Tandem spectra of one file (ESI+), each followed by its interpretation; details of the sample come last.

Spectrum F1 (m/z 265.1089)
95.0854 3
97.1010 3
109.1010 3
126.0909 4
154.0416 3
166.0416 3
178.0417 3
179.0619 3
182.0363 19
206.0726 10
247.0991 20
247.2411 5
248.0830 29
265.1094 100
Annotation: The ion is C14H18ClN2O+. RT = 4.8 min.
Peak assignments: 265.1094: C14H18ClN2O+ precursor | 248.0830: C14H15ClNO+ (NH3 lost) | 247.0991: C14H16ClN2+ (H2O lost) | 206.0726: C12H13ClN+ (C2H5NO lost) | 182.0363: C9H9ClNO+ (C5H9N lost) | 179.0619: C11H12Cl+ (C3H6N2O lost) | 178.0417: C10H9ClN+ (C4H9NO lost) | 166.0416: C9H9ClN+ (C5H9NO lost) | 154.0416: C8H9ClN+ | 126.0909: C7H12NO+ | 109.1010: C8H13+ | 97.1010: C7H13+ | 95.0854: C7H11+

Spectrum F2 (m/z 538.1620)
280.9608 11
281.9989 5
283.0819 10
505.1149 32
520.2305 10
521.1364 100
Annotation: Formula only (level 4): ion C18H33BrN7O7+; adduct uncertain. RT = 2.0 min.
Peak assignments: 521.1364: C18H30BrN6O7+ (NH3 lost) | 505.1149: C18H28BrN5O7+• | 281.9989: C9H9BrN5O+

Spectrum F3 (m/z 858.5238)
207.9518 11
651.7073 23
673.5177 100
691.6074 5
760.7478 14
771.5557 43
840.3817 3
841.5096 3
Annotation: PS 42:9, C48H76NO10P, [M+H]+; phosphatidylserine by its class-specific fragments. RT = 1.1 min

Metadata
Organism or sample type: Mus musculus
Mass spectrometer: LTQ Orbitrap Velos
Strain: C57BL/6J
Method: LC-MS/MS lipidomics, positive mode, C18 150 mm
Extract: MPLEx chloroform/methanol, lipid phase
Treatment: wild-type West Nile virus
Time: 4 days
Material: brain cortex
Dataset: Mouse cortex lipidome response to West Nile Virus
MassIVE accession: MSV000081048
